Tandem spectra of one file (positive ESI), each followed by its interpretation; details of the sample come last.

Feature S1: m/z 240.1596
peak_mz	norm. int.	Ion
240.160	1000	C13H22NO3+ precursor
223.108	8
222.149	52	C13H20NO2+ (loss of H2O)
222.112	20
222.075	17
208.134	12	C12H18NO2+ (loss of CH4O)
208.097	10
204.139	10	C13H18NO+ (loss of 2 H2O)
194.118	11	C11H16NO2+ (loss of C2H6O)
182.154	27	C11H20NO+ (loss of C2H2O2)
182.117	13
182.081	95	C9H12NO3+ (loss of C4H10)
180.138	29	C11H18NO+ (loss of C2H4O2)
180.101	16	C10H14NO2+ (loss of C3H8O)
176.108	8	C11H14NO+ (loss of C2H8O2)
173.045	7
166.123	9	C10H16NO+ (loss of C3H6O2)
162.128	7	C11H16N+ (loss of C2H6O3)
155.034	14
150.092	10	C9H12NO+ (loss of C4H10O2)
103.131	31
102.128	37	C6H16N+
Which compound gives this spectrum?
Ion formula C13H22NO3+; adduct and structure open. Estimated probability 0.97. It comes off at 40 s.

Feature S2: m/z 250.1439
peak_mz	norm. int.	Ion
250.144	1000	C14H20NO3+ precursor
232.134	26	C14H18NO2+ (loss of H2O)
232.097	44
218.101	52
206.116	20
204.102	28	C12H14NO2+ (loss of C2H6O)
200.091	25
190.122	20	C12H16NO+ (loss of C2H4O2)
186.076	17
182.081	17	C9H12NO3+ (loss of C5H8)
176.107	19	C11H14NO+ (loss of C3H6O2)
168.065	47	C8H10NO3+ (loss of C6H10)
158.081	36	C7H12NO3+ (loss of C7H8)
144.065	18	C6H10NO3+
141.054	18	C7H9O3+
140.071	26	C7H10NO2+
138.055	155	C7H8NO2+
126.055	57	C6H8NO2+
111.044	16	C6H7O2+
98.061	18	C5H8NO+
84.045	18	C4H6NO+
80.948	24
Best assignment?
Ion formula C14H20NO3+; adduct and structure open. Estimated probability 1.00. It comes off at 42 s.

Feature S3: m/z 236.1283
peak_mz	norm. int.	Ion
236.128	1000	C13H18NO3+ precursor
218.154	26
218.119	46
218.101	25
218.081	22
204.087	122
190.086	26	C11H12NO2+ (loss of C2H6O)
186.076	103
176.107	29	C11H14NO+ (loss of C2H4O2)
168.065	99	C8H10NO3+ (loss of C5H8)
159.065	281
158.081	21	C7H12NO3+ (loss of C6H6)
144.102	27	C7H14NO2+ (loss of C6H4O)
144.065	141	C6H10NO3+ (loss of C7H8)
138.055	356	C7H8NO2+ (loss of C6H10O)
126.055	224	C6H8NO2+
98.061	48	C5H8NO+
97.029	32	C5H5O2+
96.045	40	C5H6NO+
91.054	22	C7H7+
84.045	55	C4H6NO+
80.949	66
What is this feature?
Ion formula C13H18NO3+; adduct and structure open. Estimated probability 0.99. It comes off at 43 s.

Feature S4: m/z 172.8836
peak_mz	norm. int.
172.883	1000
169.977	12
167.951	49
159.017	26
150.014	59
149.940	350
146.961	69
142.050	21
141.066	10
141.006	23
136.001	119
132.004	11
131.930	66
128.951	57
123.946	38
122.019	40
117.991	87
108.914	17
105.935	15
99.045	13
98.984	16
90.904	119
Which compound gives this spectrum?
Unknown. It comes off at 43 s.

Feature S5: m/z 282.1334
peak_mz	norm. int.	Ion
282.134	1000	C14H20NO5+ precursor
264.160	23
240.123	57	C12H18NO4+ (loss of C2H2O)
236.128	203	C13H18NO3+ (loss of CH2O2)
229.071	17
224.092	123	C11H14NO4+ (loss of C3H6O)
222.112	22	C12H16NO3+ (loss of C2H4O2)
197.082	14	C10H13O4+ (loss of C4H7NO)
194.118	75	C11H16NO2+ (loss of C3H4O3)
191.106	49	C12H15O2+ (loss of C2H5NO3)
187.060	20	C8H11O5+ (loss of C6H9N)
178.086	87	C10H12NO2+
176.107	14	C11H14NO+
160.076	20	C10H10NO+
151.075	72	C9H11O2+
149.096	57	C10H13O+
127.039	25	C6H7O3+
126.055	16	C6H8NO2+
115.039	17	C5H7O3+
105.070	22	C8H9+
97.029	31	C5H5O2+
80.050	14	C5H6N+
Identity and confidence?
C14H20NO5+; most likely C14H19NO5 as [M+H]+. No structure assigned. Estimated probability 0.93. It comes off at 47 s.

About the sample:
Mass spectrometer: Q Exactive
Run type: pooled QC
Method: acidic mobile phase
Study: 2D-DOM I
Repository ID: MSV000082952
